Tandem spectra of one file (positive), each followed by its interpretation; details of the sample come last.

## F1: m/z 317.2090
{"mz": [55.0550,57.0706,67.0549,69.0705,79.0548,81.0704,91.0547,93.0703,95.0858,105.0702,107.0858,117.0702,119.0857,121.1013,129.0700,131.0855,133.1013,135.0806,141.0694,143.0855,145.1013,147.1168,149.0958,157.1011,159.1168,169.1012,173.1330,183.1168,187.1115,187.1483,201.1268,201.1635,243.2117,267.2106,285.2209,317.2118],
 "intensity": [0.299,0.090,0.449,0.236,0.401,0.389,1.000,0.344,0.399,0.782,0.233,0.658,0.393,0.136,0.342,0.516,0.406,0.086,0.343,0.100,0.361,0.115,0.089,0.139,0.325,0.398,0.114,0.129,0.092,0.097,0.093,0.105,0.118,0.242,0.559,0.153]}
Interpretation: Tentative composition C20H29O3+. Retention 7.7 min.
Peak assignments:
317.2118 precursor
243.2117 C18H27+ loss of C2H2O3
201.1635 C15H21+
201.1268 C14H17O+
187.1483 C14H19+
187.1115 C13H15O+
183.1168 C14H15+
173.1330 C13H17+
169.1012 C13H13+
159.1168 C12H15+
157.1011 C12H13+
149.0958 C10H13O+
147.1168 C11H15+
145.1013 C11H13+
143.0855 C11H11+
141.0694 C11H9+
135.0806 C9H11O+
133.1013 C10H13+
131.0855 C10H11+
129.0700 C10H9+
121.1013 C9H13+
119.0857 C9H11+
117.0702 C9H9+
107.0858 C8H11+
105.0702 C8H9+
95.0858 C7H11+
93.0703 C7H9+
91.0547 C7H7+
81.0704 C6H9+
79.0548 C6H7+
69.0705 C5H9+
67.0549 C5H7+
57.0706 C4H9+
55.0550 C4H7+

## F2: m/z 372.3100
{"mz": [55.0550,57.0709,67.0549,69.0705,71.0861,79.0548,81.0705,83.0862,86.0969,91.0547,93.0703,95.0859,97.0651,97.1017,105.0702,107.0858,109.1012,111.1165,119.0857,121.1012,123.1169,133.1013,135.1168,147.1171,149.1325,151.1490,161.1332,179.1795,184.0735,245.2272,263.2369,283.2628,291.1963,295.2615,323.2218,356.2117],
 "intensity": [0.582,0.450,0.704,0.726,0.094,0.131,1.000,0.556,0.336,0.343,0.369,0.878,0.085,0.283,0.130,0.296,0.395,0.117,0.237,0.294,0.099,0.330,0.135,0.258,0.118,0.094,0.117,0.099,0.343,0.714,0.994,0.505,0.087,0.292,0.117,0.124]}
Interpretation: Level 3: related to the [M+CH3CN+H]+ ion of Nephromopsic acid, CCCCCCCCCCCCCC1OC(=O)C(C)C1C(=O)O, with +H4 (+4.0313 Da). Likely C19H38O4, observed as [M+CH3CN+H]+. The link is tentative. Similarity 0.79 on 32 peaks. Retention 7.6 min.
Peak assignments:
295.2615 C19H35O2+ loss of C2H7NO2
263.2369 C18H31O+
245.2272 C18H29+
179.1795 C13H23+
161.1332 C12H17+
151.1490 C11H19+
149.1325 C11H17+
147.1171 C11H15+
135.1168 C10H15+
133.1013 C10H13+
123.1169 C9H15+
121.1012 C9H13+
119.0857 C9H11+
111.1165 C8H15+
109.1012 C8H13+
107.0858 C8H11+
105.0702 C8H9+
97.1017 C7H13+
95.0859 C7H11+
93.0703 C7H9+
91.0547 C7H7+
83.0862 C6H11+
81.0705 C6H9+
79.0548 C6H7+
71.0861 C5H11+
69.0705 C5H9+
67.0549 C5H7+
57.0709 C4H9+
55.0550 C4H7+

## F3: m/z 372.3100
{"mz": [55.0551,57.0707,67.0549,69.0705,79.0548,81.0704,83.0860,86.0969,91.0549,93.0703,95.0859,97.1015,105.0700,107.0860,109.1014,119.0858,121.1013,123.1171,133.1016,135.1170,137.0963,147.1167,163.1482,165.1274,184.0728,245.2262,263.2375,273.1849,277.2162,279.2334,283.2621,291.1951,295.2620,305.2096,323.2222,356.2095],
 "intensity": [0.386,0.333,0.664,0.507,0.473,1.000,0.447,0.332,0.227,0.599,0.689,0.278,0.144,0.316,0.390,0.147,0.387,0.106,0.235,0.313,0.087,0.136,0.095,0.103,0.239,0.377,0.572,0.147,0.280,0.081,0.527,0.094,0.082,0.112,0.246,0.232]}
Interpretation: Composition C21H42NO4+; not identified further. Retention 7.6 min.
Peak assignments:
295.2620 C19H35O2+ loss of C2H7NO2
283.2621 C18H35O2+ loss of C3H7NO2
279.2334 C18H31O2+ loss of C3H11NO2
277.2162 C18H29O2+ loss of C3H13NO2
263.2375 C18H31O+
245.2262 C18H29+
165.1274 C11H17O+
163.1482 C12H19+
147.1167 C11H15+
137.0963 C9H13O+
135.1170 C10H15+
133.1016 C10H13+
123.1171 C9H15+
121.1013 C9H13+
119.0858 C9H11+
109.1014 C8H13+
107.0860 C8H11+
105.0700 C8H9+
97.1015 C7H13+
95.0859 C7H11+
93.0703 C7H9+
91.0549 C7H7+
83.0860 C6H11+
81.0704 C6H9+
79.0548 C6H7+
69.0705 C5H9+
67.0549 C5H7+
57.0707 C4H9+
55.0551 C4H7+

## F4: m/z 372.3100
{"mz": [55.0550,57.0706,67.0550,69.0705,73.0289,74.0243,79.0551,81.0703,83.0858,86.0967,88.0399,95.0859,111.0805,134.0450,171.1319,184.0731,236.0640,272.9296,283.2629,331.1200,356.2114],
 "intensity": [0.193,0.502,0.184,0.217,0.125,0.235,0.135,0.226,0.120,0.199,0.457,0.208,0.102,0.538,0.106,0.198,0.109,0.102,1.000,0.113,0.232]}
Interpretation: Composition C21H42NO4+; not identified further. Likely class: Carboxylic acids and derivatives. Retention 7.3 min.
Peak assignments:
283.2629 C18H35O2+ loss of C3H7NO2
134.0450 C4H8NO4+
111.0805 C7H11O+
95.0859 C7H11+
88.0399 C3H6NO2+
86.0967 C5H12N+
83.0858 C6H11+
81.0703 C6H9+
79.0551 C6H7+
74.0243 C2H4NO2+
73.0289 C3H5O2+
69.0705 C5H9+
67.0550 C5H7+
57.0706 C4H9+
55.0550 C4H7+

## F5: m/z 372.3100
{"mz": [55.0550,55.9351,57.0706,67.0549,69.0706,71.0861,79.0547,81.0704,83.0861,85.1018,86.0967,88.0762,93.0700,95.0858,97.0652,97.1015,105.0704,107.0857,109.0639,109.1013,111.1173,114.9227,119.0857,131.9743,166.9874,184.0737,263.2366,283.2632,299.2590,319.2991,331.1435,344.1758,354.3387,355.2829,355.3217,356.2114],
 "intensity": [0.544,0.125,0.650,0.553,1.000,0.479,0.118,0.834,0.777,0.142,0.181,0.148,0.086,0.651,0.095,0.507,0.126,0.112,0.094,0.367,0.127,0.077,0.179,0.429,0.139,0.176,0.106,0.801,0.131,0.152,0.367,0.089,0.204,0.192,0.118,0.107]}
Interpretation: Composition C21H42NO4+; not identified further. Retention 7.1 min.
Peak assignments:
355.2829 C21H39O4+ loss of NH3
299.2590 C18H35O3+ loss of C3H7NO
283.2632 C18H35O2+ loss of C3H7NO2
263.2366 C18H31O+
119.0857 C9H11+
111.1173 C8H15+
109.1013 C8H13+
109.0639 C7H9O+
107.0857 C8H11+
105.0704 C8H9+
97.1015 C7H13+
97.0652 C6H9O+
95.0858 C7H11+
93.0700 C7H9+
88.0762 C4H10NO+
86.0967 C5H12N+
85.1018 C6H13+
83.0861 C6H11+
81.0704 C6H9+
79.0547 C6H7+
71.0861 C5H11+
69.0706 C5H9+
67.0549 C5H7+
57.0706 C4H9+
55.0550 C4H7+

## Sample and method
Organism or sample type: Papio
Instrument: Q Exactive
Preparation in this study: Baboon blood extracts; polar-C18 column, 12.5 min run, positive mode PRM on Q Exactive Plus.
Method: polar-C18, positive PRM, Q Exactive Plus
Material: blood
Study: Massive UTEP BB Pos PRM 04192019
MassIVE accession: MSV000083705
